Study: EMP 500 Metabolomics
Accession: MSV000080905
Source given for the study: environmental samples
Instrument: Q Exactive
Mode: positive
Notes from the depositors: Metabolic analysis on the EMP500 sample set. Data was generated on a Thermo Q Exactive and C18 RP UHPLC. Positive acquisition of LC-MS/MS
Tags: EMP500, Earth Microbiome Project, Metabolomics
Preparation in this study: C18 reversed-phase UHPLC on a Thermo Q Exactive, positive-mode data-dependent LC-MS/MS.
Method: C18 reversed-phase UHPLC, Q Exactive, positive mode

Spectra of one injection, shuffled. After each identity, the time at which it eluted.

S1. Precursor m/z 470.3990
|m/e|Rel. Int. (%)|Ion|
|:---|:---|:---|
|58.029|2|C2H4NO+|
|60.045|2|C2H6NO+|
|69.070|3|C5H9+|
|70.066|10|C4H8N+|
|81.070|3|C6H9+|
|83.086|2|C6H11+|
|95.086|5|C7H11+|
|107.086|2|C8H11+|
|109.101|3|C8H13+|
|112.112|6|C7H14N+|
|121.101|2|C9H13+|
|159.117|3|C12H15+|
|161.133|2|C12H17+|
|255.210|2|C19H27+|
|426.373|6|C29H48NO+ (loss of C2H4O)|
|428.352|3|C28H46NO2+ (loss of C3H6)|
|452.389|13|C31H50NO+ (loss of H2O)|
|470.400|100|precursor|
Annotation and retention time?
The ion is C31H52NO2+. Estimated probability 0.93. Elutes at 426 s.

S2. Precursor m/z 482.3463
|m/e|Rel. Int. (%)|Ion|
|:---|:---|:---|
|55.018|10|C3H3O+|
|57.070|10|C4H9+|
|67.055|12|C5H7+|
|81.070|18|C6H9+|
|85.029|100|C4H5O2+|
|87.044|13|C4H7O2+|
|89.060|15||
|93.070|17|C7H9+|
|95.085|20|C7H11+|
|103.039|12|C4H7O3+|
|107.085|10|C8H11+|
|109.101|15|C8H13+|
|121.101|13|C9H13+|
|131.086|9|C10H11+|
|141.055|37|C7H9O3+|
|271.242|14|C20H31+|
|289.250|18||
|363.289|27|C23H39O3+|
Which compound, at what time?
Ion C27H48NO6+, likely [M+NH4]+ of C27H44O6; structure open. Estimated probability 0.94. Elutes at 319 s.

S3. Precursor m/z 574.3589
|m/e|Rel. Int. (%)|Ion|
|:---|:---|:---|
|57.070|15|C4H9+|
|67.055|30|C5H7+|
|81.070|39|C6H9+|
|83.086|12|C6H11+|
|93.070|16|C7H9+|
|95.086|44|C7H11+|
|105.070|25|C8H9+|
|107.085|25|C8H11+|
|109.101|41|C8H13+|
|121.101|42|C9H13+|
|135.117|34|C10H15+|
|149.133|15|C11H17+|
|173.133|23|C13H17+|
|177.164|13|C13H21+|
|271.242|56|C20H31+|
|289.252|100|C20H33O+|
|313.273|25|C19H37O3+|
|381.300|34|C23H41O4+|
Identity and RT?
Ion C29H52NO10+, likely [M+NH4]+ of C29H48O10; structure open. Estimated probability 0.97. Elutes at 277 s.

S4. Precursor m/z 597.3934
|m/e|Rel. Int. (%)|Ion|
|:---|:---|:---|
|93.070|19|C7H9+|
|105.070|10|C8H9+|
|107.086|27|C8H11+|
|109.101|28|C8H13+|
|119.085|43|C9H11+|
|121.101|19|C9H13+|
|131.086|9|C10H11+|
|133.065|8|C9H9O+|
|133.101|16|C10H13+|
|135.080|8|C9H11O+|
|135.117|8|C10H15+|
|137.096|8|C9H13O+|
|145.101|24|C11H13+|
|147.117|100|C11H15+|
|148.121|8||
|157.101|26|C12H13+|
|173.133|34|C13H17+|
|201.127|9|C14H17O+|
Annotation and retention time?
The ion is C40H53O4+. Estimated probability 1.00. Elutes at 346 s.

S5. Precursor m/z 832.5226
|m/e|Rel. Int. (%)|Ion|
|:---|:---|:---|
|67.055|27|C5H7+|
|69.070|13|C5H9+|
|81.070|48|C6H9+|
|83.086|12|C6H11+|
|93.070|25|C7H9+|
|95.086|36|C7H11+|
|97.101|11|C7H13+|
|107.086|25|C8H11+|
|109.101|11|C8H13+|
|121.101|21|C9H13+|
|135.117|25|C10H15+|
|175.149|11|C13H19+|
|259.206|14|C18H27O+|
|261.221|28|C18H29O+|
|311.258|100|C19H35O3+|
|313.272|12||
|335.258|72|C21H35O3+|
|571.472|11|C37H63O4+|
What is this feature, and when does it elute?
Head-group and chain ions give sulfoquinovosyldiacylglycerol: SQDG 16:1_18:3, C43H74O12S, [M+NH4]+. Elutes at 491 s.

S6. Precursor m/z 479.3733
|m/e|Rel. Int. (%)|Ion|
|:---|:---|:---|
|57.070|54|C4H9+|
|69.070|19|C5H9+|
|71.086|73|C5H11+|
|81.070|16|C6H9+|
|83.086|20|C6H11+|
|85.101|45|C6H13+|
|93.070|15|C7H9+|
|95.086|19|C7H11+|
|97.101|20|C7H13+|
|101.060|25|C5H9O2+|
|107.085|8|C8H11+|
|111.117|14|C8H15+|
|127.075|72|C7H11O2+|
|129.055|100|C6H9O3+|
|135.117|15|C10H15+|
|149.133|23|C11H17+|
|163.149|15|C12H19+|
|177.164|14|C13H21+|
What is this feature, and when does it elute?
Tentative composition C29H51O5+. This ion alone may not settle the call. Estimated probability 0.80. Elutes at 371 s.

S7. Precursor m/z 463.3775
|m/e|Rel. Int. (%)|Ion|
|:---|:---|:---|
|57.070|27|C4H9+|
|69.070|20|C5H9+|
|71.086|25|C5H11+|
|83.049|16|C5H7O+|
|83.086|15|C6H11+|
|85.101|15|C6H13+|
|95.086|20|C7H11+|
|137.060|60|C8H9O2+|
|151.076|16|C9H11O2+|
|161.096|23|C11H13O+|
|177.091|41|C11H13O2+|
|189.128|21|C13H17O+|
|197.081|25|C10H13O4+|
|375.363|20|C26H47O+ (loss of C3H4O3)|
|403.357|100|C27H47O2+ (loss of C2H4O2)|
|404.362|17||
|445.369|21|C29H49O3+ (loss of H2O)|
|463.376|32|precursor|
Which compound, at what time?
The ion is C29H51O4+. Estimated probability 0.98. Elutes at 347 s.

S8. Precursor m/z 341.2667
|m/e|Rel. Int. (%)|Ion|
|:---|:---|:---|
|55.055|2|C4H7+|
|69.070|2|C5H9+|
|71.086|4|C5H11+|
|81.070|4|C6H9+|
|83.086|2|C6H11+|
|93.070|3|C7H9+|
|95.086|4|C7H11+|
|99.081|4|C6H11O+|
|107.086|2|C8H11+|
|119.085|2|C9H11+|
|121.102|2|C9H13+|
|165.128|3|C11H17O+|
|193.159|3|C13H21O+|
|291.232|13|C19H31O2+ (loss of CH6O2)|
|309.242|33|C19H33O3+ (loss of CH4O)|
|310.245|3||
|323.258|12|C20H35O3+ (loss of H2O)|
|341.267|100|precursor|
What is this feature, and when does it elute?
Ion C20H37O4+, likely [M+H]+ of C20H36O4; structure open. Estimated probability 0.88. Elutes at 297 s.

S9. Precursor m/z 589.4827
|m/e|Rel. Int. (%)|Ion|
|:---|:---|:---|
|57.070|35|C4H9+|
|71.086|28|C5H11+|
|79.054|19|C6H7+|
|81.070|38|C6H9+|
|83.086|19|C6H11+|
|85.101|21|C6H13+|
|95.086|30|C7H11+|
|109.101|21|C8H13+|
|131.086|19|C10H11+|
|133.102|27|C10H13+|
|147.117|27|C11H15+|
|159.117|22|C12H15+|
|161.133|71|C12H17+|
|175.149|36|C13H19+|
|241.195|52|C18H25+|
|259.206|61|C18H27O+|
|313.273|100|C19H37O3+|
|333.242|28|C21H33O3+|
What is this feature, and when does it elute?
Ion C37H65O5+, likely [M+H]+ of C37H64O5; structure open. Likely class: Glycerolipids. Estimated probability 0.92. Elutes at 387 s.

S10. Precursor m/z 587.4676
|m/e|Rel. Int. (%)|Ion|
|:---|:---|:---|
|67.055|36|C5H7+|
|69.070|30|C5H9+|
|81.070|57|C6H9+|
|83.086|29|C6H11+|
|93.070|30|C7H9+|
|95.086|58|C7H11+|
|105.070|31|C8H9+|
|119.086|39|C9H11+|
|121.101|52|C9H13+|
|133.101|41|C10H13+|
|135.117|37|C10H15+|
|147.117|37|C11H15+|
|161.133|94|C12H17+|
|175.148|50|C13H19+|
|241.195|73|C18H25+|
|259.206|92|C18H27O+|
|311.258|100|C19H35O3+|
|333.242|42|C21H33O3+|
Identity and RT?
Tentative composition C37H63O5+. Elutes at 376 s.

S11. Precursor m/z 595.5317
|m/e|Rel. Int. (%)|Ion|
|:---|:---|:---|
|57.034|10|C3H5O+|
|57.070|47|C4H9+|
|67.055|22|C5H7+|
|69.070|39|C5H9+|
|71.086|43|C5H11+|
|81.070|40|C6H9+|
|83.086|41|C6H11+|
|85.101|23|C6H13+|
|95.086|51|C7H11+|
|97.101|27|C7H13+|
|109.101|24|C8H13+|
|111.117|10|C8H15+|
|121.102|16|C9H13+|
|123.117|15|C9H15+|
|310.308|9||
|313.273|100|C19H37O3+|
|339.290|74|C21H39O3+|
|577.519|26|C37H69O4+ (loss of H2O)|
Which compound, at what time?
Ion C37H71O5+, likely [M+H]+ of C37H70O5; structure open. Likely class: Glycerolipids. Estimated probability 0.99. Elutes at 445 s.

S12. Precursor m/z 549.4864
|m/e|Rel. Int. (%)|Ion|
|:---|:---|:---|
|55.055|24|C4H7+|
|57.070|52|C4H9+|
|67.055|38|C5H7+|
|69.070|46|C5H9+|
|71.086|48|C5H11+|
|81.070|55|C6H9+|
|83.086|45|C6H11+|
|85.101|12|C6H13+|
|93.070|9|C7H9+|
|95.086|77|C7H11+|
|97.101|31|C7H13+|
|107.086|7|C8H11+|
|109.101|35|C8H13+|
|121.101|12|C9H13+|
|123.117|13|C9H15+|
|135.117|22|C10H15+|
|204.950|8||
|549.488|100|precursor|
Annotation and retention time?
Ion C35H65O4+, likely [M+H-H2O]+ of C35H66O5; structure open. Likely class: Glycerolipids. Estimated probability 0.96. Elutes at 414 s.

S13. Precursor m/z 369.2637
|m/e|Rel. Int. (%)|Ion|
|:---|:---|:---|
|67.055|14|C5H7+|
|69.070|28|C5H9+|
|71.049|16|C4H7O+|
|71.086|29|C5H11+|
|73.065|100|C4H9O+|
|81.070|37|C6H9+|
|93.070|13|C7H9+|
|95.086|13|C7H11+|
|101.096|15|C6H13O+|
|109.101|16|C8H13+|
|119.085|18|C9H11+|
|121.065|44|C8H9O+|
|147.117|15|C11H15+|
|155.107|15|C9H15O2+|
|165.091|18|C10H13O2+|
|227.127|32|C12H19O4+|
|277.217|13|C18H29O2+ (loss of C3H8O3)|
|319.228|58|C20H31O3+ (loss of CH6O2)|
Annotation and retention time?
The ion is C21H37O5+. Estimated probability 0.94. Elutes at 286 s.

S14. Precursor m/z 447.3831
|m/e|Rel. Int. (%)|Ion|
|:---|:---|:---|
|55.055|7|C4H7+|
|57.070|10|C4H9+|
|69.070|3|C5H9+|
|71.086|7|C5H11+|
|83.049|40|C5H7O+|
|83.086|3|C6H11+|
|85.101|3|C6H13+|
|95.086|3|C7H11+|
|121.065|24|C8H9O+|
|127.076|14|C7H11O2+|
|135.080|7|C9H11O+|
|137.096|11|C9H13O+|
|139.075|56|C8H11O2+|
|153.091|8|C9H13O2+|
|163.075|14|C10H11O2+|
|181.086|22|C10H13O3+|
|237.150|3|C14H21O3+|
|447.384|100|precursor|
Identity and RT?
Ion C29H51O3+, likely [M+H]+ of C29H50O3; structure open. Estimated probability 0.85. Elutes at 381 s.
Ranked candidates for C29H50O3 [M+H]+: CC1=C(C)C(=O)C2(CCC(C)CCCC(C)CCCC(C)CCCC(C)C)OC2(C)C1=O, p=0.11 | Tocopherylquinone, CC1=C(C)C(=O)C(CCC(C)(O)CCCC(C)CCCC(C)CCCC(C)C)=C(C)C1=O, p=0.08 | CC1=C(C)C2=C(CCC(C)(CCCC(C)CCCC(C)CCCC(C)C)O2)C(C)(O)C1=O, p=0.05 | something else, p=0.76

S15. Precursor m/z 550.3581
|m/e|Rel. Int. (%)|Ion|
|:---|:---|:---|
|67.055|13|C5H7+|
|69.070|17|C5H9+|
|81.070|24|C6H9+|
|83.086|22|C6H11+|
|95.086|28|C7H11+|
|97.101|20|C7H13+|
|107.086|12|C8H11+|
|109.101|20|C8H13+|
|111.117|10|C8H15+|
|121.101|34|C9H13+|
|135.117|34|C10H15+|
|141.018|10|C6H5O4+|
|149.133|19|C11H17+|
|247.242|54|C18H31+|
|265.252|100|C18H33O+|
|283.263|15|C18H35O2+|
|339.290|89|C21H39O3+|
|357.300|26|C21H41O4+|
Which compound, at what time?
Ion C27H52NO10+, likely [M+NH4]+ of C27H48O10; structure open. Estimated probability 0.98. Elutes at 285 s.
Ranked candidates for C27H48O10 [M+NH4]+: CCCCCCCCC=CCCCCCCCC(=O)OCC(O)COC1OC(C(=O)O)C(O)C(O)C1O (in silico), p=0.06 | CCCCCCCCC=CCCCCCCCC(=O)OCC(CO)OC1OC(C(=O)O)C(O)C(O)C1O (in silico), p=0.06 | something else, p=0.88

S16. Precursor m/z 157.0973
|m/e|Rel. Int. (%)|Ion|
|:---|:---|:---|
|57.070|9|C4H9+|
|58.066|35|C3H8N+ (loss of C4H5NO2)|
|59.061|54|C2H7N2+ (loss of C5H6O2)|
|60.045|8|C2H6NO+ (loss of C5H7NO)|
|70.066|12|C4H8N+ (loss of C3H5NO2)|
|71.060|8|C3H7N2+ (loss of C4H6O2)|
|73.029|11|C3H5O2+ (loss of C4H8N2)|
|73.076|23|C3H9N2+ (loss of C4H4O2)|
|85.040|8|C3H5N2O+ (loss of C4H8O)|
|87.092|10|C4H11N2+ (loss of C3H2O2)|
|97.076|9|C5H9N2+ (loss of C2H4O2)|
|98.060|46|C5H8NO+ (loss of C2H5NO)|
|98.097|10|C6H12N+ (loss of CHNO2)|
|99.055|11|C4H7N2O+ (loss of C3H6O)|
|115.087|100|C5H11N2O+ (loss of C2H2O)|
|115.123|25||
|115.964|24||
|157.097|23|precursor|
Identity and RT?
The ion is C7H13N2O2+. Estimated probability 0.99. Elutes at 461 s.

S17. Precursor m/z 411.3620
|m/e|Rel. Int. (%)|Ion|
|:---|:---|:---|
|69.070|25|C5H9+|
|81.070|9|C6H9+|
|83.049|5|C5H7O+|
|83.086|16|C6H11+|
|95.086|4|C7H11+|
|97.065|98|C6H9O+|
|97.101|7|C7H13+|
|109.065|100|C7H9O+|
|109.102|5|C8H13+|
|123.080|8|C8H11O+|
|316.229|4||
|411.363|82|precursor|
Which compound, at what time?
The ion is C29H47O+. Likely class: Steroids and steroid derivatives. Estimated probability 1.00. Elutes at 409 s.

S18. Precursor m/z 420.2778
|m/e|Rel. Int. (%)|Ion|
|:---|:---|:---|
|138.022|25|C3H8NO3S+|
|156.033|100|C3H10NO4S+|
|341.267|12|C20H37O4+ (loss of CH5NOS)|
Which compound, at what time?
Ion C21H42NO5S+, likely [M+H]+ of C21H41NO5S; structure open. Likely class: Fatty Acyls. Estimated probability 0.97. Elutes at 269 s.
Ranked candidates for C21H41NO5S [M+H]+: CCCCCCCCC=CCCCCCCCC(=O)NCC(O)CS(=O)(=O)O (in silico), p=0.14 | something else, p=0.86

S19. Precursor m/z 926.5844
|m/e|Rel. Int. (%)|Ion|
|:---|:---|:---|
|67.055|42|C5H7+|
|69.070|21|C5H9+|
|81.070|48|C6H9+|
|93.070|26|C7H9+|
|95.086|54|C7H11+|
|105.070|26|C8H9+|
|109.101|30|C8H13+|
|119.085|27|C9H11+|
|121.101|41|C9H13+|
|133.101|31|C10H13+|
|147.117|34|C11H15+|
|159.117|28|C12H15+|
|161.133|37|C12H17+|
|175.148|28|C13H19+|
|241.196|43|C18H25+|
|259.205|32|C18H27O+|
|309.242|100|C19H33O3+|
|333.242|45|C21H33O3+|
What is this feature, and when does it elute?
Level 3: DGDG 16:2_18:4 | C49H80O15 | [M+NH4]+. Elutes at 345 s.

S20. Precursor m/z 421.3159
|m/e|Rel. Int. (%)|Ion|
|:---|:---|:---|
|57.034|9|C3H5O+|
|57.070|19|C4H9+|
|69.034|100|C4H5O+|
|71.086|16|C5H11+|
|81.034|9|C5H5O+|
|81.070|9|C6H9+|
|83.049|34|C5H7O+|
|85.029|19|C4H5O2+|
|85.101|11|C6H13+|
|87.044|10|C4H7O2+|
|95.086|16|C7H11+|
|99.044|26|C5H7O2+|
|109.101|10|C8H13+|
|111.044|32|C6H7O2+|
|129.055|94|C6H9O3+|
|147.065|36|C6H11O4+|
|165.076|19|C6H13O5+|
|385.295|26|C22H41O5+ (loss of 2 H2O)|
Annotation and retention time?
Ion C22H45O7+, likely [M+H]+ of C22H44O7; structure open. Likely class: Fatty Acyls. Estimated probability 0.99. Elutes at 282 s.
Ranked candidates for C22H44O7 [M+H]+: 2,3,4,5,6-pentahydroxyhexyl hexadecanoate, CCCCCCCCCCCCCCCC(=O)OCC(O)C(O)C(O)C(O)CO, p=0.19 | CCCCCCCCCCCCCCCC(=O)OC(C(O)CO)C(O)C(O)CO, p=0.11 | something else, p=0.70

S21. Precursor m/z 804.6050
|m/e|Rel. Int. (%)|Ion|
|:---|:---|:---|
|57.070|26|C4H9+|
|67.055|5|C5H7+|
|71.086|10|C5H11+|
|81.070|4|C6H9+|
|85.101|9|C6H13+|
|87.044|8|C4H7O2+|
|89.060|100|C4H9O2+|
|130.995|5||
|133.086|49|C6H13O3+|
|134.892|4||
|177.113|8|C8H17O4+|
|648.906|6||
|692.136|5||
What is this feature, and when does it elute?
Ion C40H86NO14+, likely [M+NH4]+ of C40H82O14; structure open. Likely class: Organooxygen compounds. Estimated probability 0.93. Elutes at 319 s.
Ranked candidates for C40H82O14 [M+NH4]+: CCCCCCCCCCCCCCOCCOCCOCCOCCOCCOCCOCCOCCOCCOCCOCCOCCOCCO, p=0.51 | something else, p=0.49
